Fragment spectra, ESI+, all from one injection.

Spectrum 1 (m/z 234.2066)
75.0639[0.055],98.0966[0.199] [C6H12N+],114.0914[0.060] [C6H12NO+],
116.1072[0.085] [C6H14NO+],153.0912[0.050],156.1385[0.522] [C9H18NO+],
174.1491[1.000] [C9H20NO2+],181.0862[0.055],199.0966[0.072],
234.2065[0.948] [C12H28NO3+ precursor]
-> Likely formula C12H27NO3 ([M+H]+, ion C12H28NO3+). Class: Organooxygen compounds. RT 110 s.

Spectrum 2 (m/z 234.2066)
75.0649[0.083],98.0966[0.190] [C6H12N+],114.0916[0.055] [C6H12NO+],
116.1071[0.091] [C6H14NO+],133.1056[0.064],156.1386[0.499] [C9H18NO+],
174.1491[1.000] [C9H20NO2+],181.0861[0.058],199.0970[0.066],
234.2066[0.980] [C12H28NO3+ precursor]
-> Likely formula C12H27NO3 ([M+H]+, ion C12H28NO3+). RT 116 s.

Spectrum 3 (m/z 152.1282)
99.0806[0.037],110.0602[0.093],117.0911[1.000] [C6H13O2+],
124.0758[0.035],134.0602[0.021],135.1017[0.294] [C6H15O3+]
-> Likely formula C6H14O3 ([M+NH4]+, ion C6H18NO3+). RT 121 s.
Structure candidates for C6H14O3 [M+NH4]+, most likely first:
- Trimethylolpropane, CCC(CO)(CO)CO 0.25
- 1,1'-oxydi-2-propanol, CC(O)COCC(C)O 0.13
- 3-(3-hydroxypropoxy)propan-1-ol, OCCCOCCCO 0.03
- none of these 0.59

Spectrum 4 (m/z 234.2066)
96.0808[0.024],98.0965[0.202] [C6H12N+],114.0914[0.059] [C6H12NO+],
116.1071[0.080] [C6H14NO+],138.1279[0.024],156.1385[0.397] [C9H18NO+],
174.1490[1.000] [C9H20NO2+],199.0972[0.028],216.1960[0.024],
234.2066[0.919] [C12H28NO3+ precursor]
-> Ion formula C12H28NO3+; adduct and structure open. Class: Organooxygen compounds. RT 135 s.

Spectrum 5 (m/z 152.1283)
82.0654[0.025],99.0806[0.033],107.0494[0.053],
110.0602[0.152],117.0911[1.000] [C6H13O2+],124.0760[0.045],
134.0602[0.032],135.1017[0.334] [C6H15O3+]
-> Likely formula C6H14O3 ([M+NH4]+, ion C6H18NO3+). RT 115 s.
Structure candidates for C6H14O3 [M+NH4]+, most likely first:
- Trimethylolpropane, CCC(CO)(CO)CO 0.25
- 1,1'-oxydi-2-propanol, CC(O)COCC(C)O 0.13
- 3-(3-hydroxypropoxy)propan-1-ol, OCCCOCCCO 0.03
- none of these 0.59

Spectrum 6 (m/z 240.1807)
89.0599[0.496] [C4H9O2+],103.0391[0.047] [C4H7O3+],107.0705[0.051] [C4H11O3+],
133.0861[0.295],151.0966[0.062] [C6H15O4+],177.1130[0.052] [C8H17O4+],
195.1230[1.000] [C8H19O5+],222.0768[0.036]
-> Likely formula C10H22O5 ([M+NH4]+, ion C10H26NO5+). Class: Organooxygen compounds. RT 108 s.
Structure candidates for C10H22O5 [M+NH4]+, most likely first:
- 3,6,9,12-Tetraoxatetradecan-1-ol, CCOCCOCCOCCOCCO 0.43
- none of these 0.57

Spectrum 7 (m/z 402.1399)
275.0918[0.325] [C15H15O5+],303.0865[0.418] [C16H15O6+],303.1230[0.342],
321.0976[0.594] [C16H17O7+],331.1125[0.312],339.1091[0.395],
349.0926[0.795] [C17H17O8+],349.1295[0.329],367.1022[1.000] [C17H19O9+],
385.1142[0.514] [C17H21O10+]
-> Likely formula C17H20O10 ([M+NH4]+, ion C17H24NO10+). RT 132 s.

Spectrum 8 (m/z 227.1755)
83.0857[0.052] [C6H11+],84.0445[0.049] [C4H6NO+],100.1121[1.000] [C6H14N+],
109.0651[0.044] [C7H9O+],114.0915[0.079] [C6H12NO+],116.0706[0.093] [C5H10NO2+],
137.0599[0.093],209.0928[0.064],209.1652[0.345] [C12H21N2O+],
227.1756[0.538] [C12H23N2O2+ precursor]
-> Ion formula C12H23N2O2+; adduct and structure open. RT 111 s.

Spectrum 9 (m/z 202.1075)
107.0856[0.317] [C8H11+],125.0599[1.000] [C7H9O2+],139.0756[0.295] [C8H11O2+],
142.0861[0.154],149.0962[0.354],167.0706[0.451] [C9H11O3+],
167.1069[0.944],184.0964[0.222] [C9H14NO3+],185.0812[0.780] [C9H13O4+],
202.1068[0.247] [C9H16NO4+ precursor]
-> Ion formula C9H16NO4+; adduct and structure open. RT 122 s.

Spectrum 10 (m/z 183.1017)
93.0700[0.398] [C7H9+],95.0856[0.449] [C7H11+],97.0649[0.390] [C6H9O+],
99.0442[0.629] [C5H7O2+],113.9638[0.583],123.0805[0.792] [C8H11O+],
125.0598[0.969] [C7H9O2+],137.0962[0.738] [C9H13O+],165.0911[1.000] [C10H13O2+],
183.1017[0.463] [C10H15O3+ precursor]
-> Ion formula C10H15O3+; adduct and structure open. RT 116 s.

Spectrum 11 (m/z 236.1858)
98.0966[0.202] [C6H12N+],114.0910[0.051] [C6H12NO+],116.1072[0.079] [C6H14NO+],
156.1385[0.354] [C9H18NO+],174.1491[0.729] [C9H20NO2+],183.1010[0.052],
218.0796[0.064],218.1173[0.072],218.1755[0.166] [C11H24NO3+],
236.1852[1.000] [C11H26NO4+ precursor]
-> Ion formula C11H26NO4+; adduct and structure open. RT 114 s.

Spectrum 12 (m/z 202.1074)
102.0914[0.145],107.0857[0.262] [C8H11+],125.0598[1.000] [C7H9O2+],
139.0754[0.362] [C8H11O2+],149.0962[0.252],167.0704[0.580] [C9H11O3+],
167.1069[0.787],184.0964[0.279] [C9H14NO3+],185.0812[0.774] [C9H13O4+],
202.1064[0.218] [C9H16NO4+ precursor]
-> Ion formula C9H16NO4+; adduct and structure open. RT 128 s.

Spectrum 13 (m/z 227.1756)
83.0856[0.038],93.0698[0.034],100.1121[1.000] [C6H14N+],
109.0650[0.049] [C7H9O+],114.0914[0.080] [C6H12NO+],123.0806[0.038],
184.0955[0.043],199.1194[0.067],209.1653[0.329] [C12H21N2O+],
227.1756[0.534] [C12H23N2O2+ precursor]
-> Ion formula C12H23N2O2+; adduct and structure open. RT 129 s.

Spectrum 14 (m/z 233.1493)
86.0966[0.334] [C5H12N+],101.0709[0.074] [C4H9N2O+],117.1023[1.000] [C5H13N2O+],
132.1020[0.500] [C6H14NO2+],159.1173[0.087],173.0961[0.089],
187.0874[0.117],187.1443[0.327] [C9H19N2O2+],215.1400[0.175] [C10H19N2O3+],
233.1514[0.274] [C10H21N2O4+ precursor]
-> Likely formula C10H20N2O4 ([M+H]+, ion C10H21N2O4+). Class: Carboxylic acids and derivatives. RT 106 s.
Structure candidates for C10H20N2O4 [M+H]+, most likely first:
- Threonylleucine, CC(C)CC(NC(=O)C(N)C(C)O)C(=O)O 0.08
- Thr-Ile, CCC(C)C(NC(=O)C(N)C(C)O)C(=O)O 0.03
- none of these 0.89

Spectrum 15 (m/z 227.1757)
83.0857[0.036],100.1122[1.000] [C6H14N+],109.0650[0.033],
114.0915[0.066] [C6H12NO+],121.1012[0.040],149.0959[0.033],
165.0545[0.038],191.1064[0.035],209.1652[0.308] [C12H21N2O+],
227.1756[0.520] [C12H23N2O2+ precursor]
-> Ion formula C12H23N2O2+; adduct and structure open. RT 123 s.

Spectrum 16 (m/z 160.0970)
81.0701[0.023],98.0965[1.000] [C6H12N+],100.0757[0.108] [C5H10NO+],
114.0913[0.020],142.0864[0.361] [C7H12NO2+],160.0970[0.153] [C7H14NO3+ precursor]
-> Likely formula C7H13NO3 ([M+H]+, ion C7H14NO3+). RT 125 s.
Structure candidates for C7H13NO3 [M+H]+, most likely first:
- 7-amino-3-oxoheptanoic acid, NCCCCC(=O)CC(=O)O 0.10
- none of these 0.90

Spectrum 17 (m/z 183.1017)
93.0700[0.401] [C7H9+],95.0856[0.488] [C7H11+],97.0650[0.411] [C6H9O+],
99.0442[0.607] [C5H7O2+],113.9638[0.523],123.0806[0.708] [C8H11O+],
125.0598[1.000] [C7H9O2+],137.0963[0.796] [C9H13O+],165.0911[0.951] [C10H13O2+],
183.1017[0.471] [C10H15O3+ precursor]
-> Ion formula C10H15O3+; adduct and structure open. RT 121 s.

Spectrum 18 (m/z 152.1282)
82.0655[0.020],99.0804[0.040],107.0493[0.032],
110.0602[0.160],117.0911[1.000] [C6H13O2+],124.0759[0.045],
134.0602[0.026],135.1017[0.339] [C6H15O3+]
-> Likely formula C6H14O3 ([M+NH4]+, ion C6H18NO3+). RT 109 s.
Structure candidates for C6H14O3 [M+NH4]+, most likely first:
- Trimethylolpropane, CCC(CO)(CO)CO 0.25
- 1,1'-oxydi-2-propanol, CC(O)COCC(C)O 0.13
- 3-(3-hydroxypropoxy)propan-1-ol, OCCCOCCCO 0.03
- none of these 0.59

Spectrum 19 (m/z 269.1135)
81.0701[0.092] [C6H9+],101.0597[0.037],107.0855[0.045] [C8H11+],
109.0649[0.041] [C7H9O+],110.0601[0.202] [C6H8NO+],140.0708[1.000] [C7H10NO2+],
149.0960[0.040] [C10H13O+],168.0658[0.429] [C8H10NO3+],251.1033[0.083] [C12H15N2O4+],
269.1150[0.070] [C12H17N2O5+ precursor]
-> Ion formula C12H17N2O5+; adduct and structure open. RT 133 s.

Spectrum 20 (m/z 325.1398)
93.0700[0.128] [C7H9+],95.0492[0.133] [C6H7O+],109.0648[0.135] [C7H9O+],
140.9370[0.129],279.1350[0.141] [C14H19N2O4+],289.1184[0.120] [C15H17N2O4+],
307.0929[0.132],307.1301[0.495] [C15H19N2O5+],308.1183[0.175],
325.1415[1.000] [C15H21N2O6+ precursor]
-> Ion formula C15H21N2O6+; adduct and structure open. RT 132 s.

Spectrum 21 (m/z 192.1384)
91.0542[0.031],100.0758[0.063] [C5H10NO+],109.0648[0.036],
119.0492[1.000] [C8H7O+],174.0909[0.022],174.1490[0.028],
192.1384[0.904] [C12H18NO+ precursor]
-> Ion formula C12H18NO+; adduct and structure open. Class: Benzene and substituted derivatives. RT 137 s.

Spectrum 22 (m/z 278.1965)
98.0965[0.205] [C6H12N+],103.0390[0.095] [C4H7O3+],114.0915[0.153] [C6H12NO+],
116.1073[0.064] [C6H14NO+],151.0630[0.077],156.1385[0.348] [C9H18NO+],
174.1490[1.000] [C9H20NO2+],236.1495[0.152] [C10H22NO5+],260.1507[0.046],
278.1974[0.354] [C13H28NO5+ precursor]
-> Ion formula C13H28NO5+; adduct and structure open. RT 117 s.

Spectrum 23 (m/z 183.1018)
93.0700[0.419] [C7H9+],95.0856[0.434] [C7H11+],97.0649[0.421] [C6H9O+],
99.0442[0.608] [C5H7O2+],113.9638[0.503],123.0806[0.792] [C8H11O+],
125.0599[0.954] [C7H9O2+],137.0963[0.724] [C9H13O+],165.0912[1.000] [C10H13O2+],
183.1016[0.419] [C10H15O3+ precursor]
-> Ion formula C10H15O3+; adduct and structure open. RT 128 s.

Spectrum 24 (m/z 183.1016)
93.0700[0.450] [C7H9+],95.0856[0.453] [C7H11+],97.0649[0.398] [C6H9O+],
99.0441[0.667] [C5H7O2+],113.9638[0.663],123.0805[0.821] [C8H11O+],
125.0598[1.000] [C7H9O2+],137.0962[0.719] [C9H13O+],165.0911[0.982] [C10H13O2+],
183.1016[0.406] [C10H15O3+ precursor]
-> Ion formula C10H15O3+; adduct and structure open. RT 103 s.

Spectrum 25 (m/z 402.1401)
275.0917[0.277] [C15H15O5+],303.0872[0.450] [C16H15O6+],321.0979[0.550] [C16H17O7+],
331.0814[0.310] [C17H15O7+],339.1096[0.355],349.0922[0.751] [C17H17O8+],
349.1290[0.363],367.1039[1.000] [C17H19O9+],367.1406[0.293],
385.1134[0.521] [C17H21O10+]
-> Likely formula C17H20O10 ([M+NH4]+, ion C17H24NO10+). RT 125 s.

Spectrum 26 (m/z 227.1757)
83.0858[0.049] [C6H11+],93.0699[0.043] [C7H9+],96.0809[0.125] [C6H10N+],
100.1122[0.933] [C6H14N+],109.0648[0.045] [C7H9O+],114.0915[0.136] [C6H12NO+],
165.0912[0.043],181.0859[0.084],209.1653[0.418] [C12H21N2O+],
227.1756[1.000] [C12H23N2O2+ precursor]
-> Ion formula C12H23N2O2+; adduct and structure open. RT 137 s.

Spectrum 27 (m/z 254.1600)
87.0442[0.997] [C4H7O2+],88.0759[0.340],102.0914[0.902],
103.0390[0.514] [C4H7O3+],163.0963[0.809] [C7H15O4+],191.0914[0.407] [C8H15O5+],
209.1024[1.000] [C8H17O6+],236.0890[0.574],236.1322[0.341],
236.1655[0.292]
-> Ion formula C10H24NO6+; adduct and structure open. RT 107 s.

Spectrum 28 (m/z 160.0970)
81.0701[0.025],98.0965[1.000] [C6H12N+],100.0758[0.044] [C5H10NO+],
142.0864[0.365] [C7H12NO2+],160.0970[0.145] [C7H14NO3+ precursor]
-> Likely formula C7H13NO3 ([M+H]+, ion C7H14NO3+). RT 119 s.
Structure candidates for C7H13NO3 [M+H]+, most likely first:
- 7-amino-3-oxoheptanoic acid, NCCCCC(=O)CC(=O)O 0.10
- none of these 0.90

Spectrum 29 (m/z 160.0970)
81.0701[0.024],98.0965[1.000] [C6H12N+],100.0757[0.215] [C5H10NO+],
113.9638[0.040],114.0914[0.020],142.0864[0.354] [C7H12NO2+],
160.0969[0.147] [C7H14NO3+ precursor]
-> Likely formula C7H13NO3 ([M+H]+, ion C7H14NO3+). RT 107 s.
Structure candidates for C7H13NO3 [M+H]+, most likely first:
- 7-amino-3-oxoheptanoic acid, NCCCCC(=O)CC(=O)O 0.10
- none of these 0.90

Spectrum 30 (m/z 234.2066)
98.0966[0.193] [C6H12N+],114.0916[0.052] [C6H12NO+],116.1070[0.092] [C6H14NO+],
156.1386[0.436] [C9H18NO+],174.1491[0.928] [C9H20NO2+],181.0865[0.036],
188.1068[0.039],199.0968[0.049],216.1954[0.033],
234.2066[1.000] [C12H28NO3+ precursor]
-> Ion formula C12H28NO3+; adduct and structure open. Class: Organooxygen compounds. RT 123 s.

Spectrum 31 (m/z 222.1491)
91.0543[0.010] [C7H7+],98.0602[0.029] [C5H8NO+],107.0857[0.117] [C8H11+],
111.0442[0.010] [C6H7O2+],116.0708[0.145] [C5H10NO2+],148.0789[0.027],
176.1065[0.015] [C11H14NO+],178.1225[0.014] [C11H16NO+],204.1029[0.015],
222.1491[1.000] [C13H20NO2+ precursor]
-> Ion formula C13H20NO2+; adduct and structure open. RT 125 s.

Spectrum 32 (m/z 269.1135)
81.0701[0.158] [C6H9+],107.0857[0.087] [C8H11+],109.0648[0.079] [C7H9O+],
110.0602[0.186] [C6H8NO+],140.0707[1.000] [C7H10NO2+],149.0961[0.081] [C10H13O+],
168.0657[0.424] [C8H10NO3+],224.0762[0.133],251.1037[0.109] [C12H15N2O4+],
269.1147[0.183] [C12H17N2O5+ precursor]
-> Likely formula C12H16N2O5 ([M+H]+, ion C12H17N2O5+). RT 120 s.

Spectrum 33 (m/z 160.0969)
81.0701[0.026],98.0966[1.000] [C6H12N+],100.0758[0.079] [C5H10NO+],
113.9638[0.025],142.0865[0.348] [C7H12NO2+],160.0972[0.147] [C7H14NO3+ precursor]
-> Likely formula C7H13NO3 ([M+H]+, ion C7H14NO3+). RT 113 s.
Structure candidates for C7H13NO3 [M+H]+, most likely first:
- 7-amino-3-oxoheptanoic acid, NCCCCC(=O)CC(=O)O 0.10
- none of these 0.90

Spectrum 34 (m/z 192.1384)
91.0543[0.028],100.0757[0.059] [C5H10NO+],109.0649[0.032],
119.0493[1.000] [C8H7O+],174.1493[0.033],192.1384[0.956] [C12H18NO+ precursor]
-> Ion formula C12H18NO+; adduct and structure open. Class: Benzene and substituted derivatives. RT 120 s.

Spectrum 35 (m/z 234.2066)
98.0965[0.201] [C6H12N+],114.0915[0.052] [C6H12NO+],116.1071[0.094] [C6H14NO+],
138.1275[0.031],153.0912[0.035],156.1385[0.427] [C9H18NO+],
174.1490[1.000] [C9H20NO2+],181.0862[0.032],199.0964[0.037],
234.2066[0.938] [C12H28NO3+ precursor]
-> Ion formula C12H28NO3+; adduct and structure open. Class: Organooxygen compounds. RT 129 s.

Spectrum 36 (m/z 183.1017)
93.0700[0.357] [C7H9+],95.0856[0.438] [C7H11+],97.0649[0.443] [C6H9O+],
99.0442[0.552] [C5H7O2+],113.9639[0.606],123.0806[0.720] [C8H11O+],
125.0599[1.000] [C7H9O2+],137.0963[0.691] [C9H13O+],165.0912[0.916] [C10H13O2+],
183.1021[0.401] [C10H15O3+ precursor]
-> Likely formula C10H14O3 ([M+H]+, ion C10H15O3+). RT 110 s.

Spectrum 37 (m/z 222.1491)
91.0544[0.016] [C7H7+],98.0602[0.032] [C5H8NO+],107.0856[0.111] [C8H11+],
111.0442[0.019] [C6H7O2+],116.0708[0.153] [C5H10NO2+],148.0789[0.037],
176.1059[0.028],178.1223[0.016] [C11H16NO+],204.1023[0.031],
222.1490[1.000] [C13H20NO2+ precursor]
-> Ion formula C13H20NO2+; adduct and structure open. RT 118 s.

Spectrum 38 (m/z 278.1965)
98.0965[0.172] [C6H12N+],103.0392[0.115] [C4H7O3+],114.0916[0.133] [C6H12NO+],
116.1071[0.066] [C6H14NO+],154.0862[0.052],156.1385[0.355] [C9H18NO+],
174.1491[1.000] [C9H20NO2+],236.1495[0.130] [C10H22NO5+],260.1507[0.093],
278.1975[0.361] [C13H28NO5+ precursor]
-> Ion formula C13H28NO5+; adduct and structure open. Class: Carboxylic acids and derivatives. RT 129 s.

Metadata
Source given for the study: environmental samples
Instrument: Q Exactive
Study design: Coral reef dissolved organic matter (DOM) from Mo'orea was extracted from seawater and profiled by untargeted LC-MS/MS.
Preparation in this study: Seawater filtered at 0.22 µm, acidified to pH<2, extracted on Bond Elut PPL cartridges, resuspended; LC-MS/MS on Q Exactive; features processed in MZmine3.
Material: seawater DOM (PPL extract)
Method: Q Exactive LC-MS/MS, PPL extract
Setting: coral reef, Mo'orea
Study: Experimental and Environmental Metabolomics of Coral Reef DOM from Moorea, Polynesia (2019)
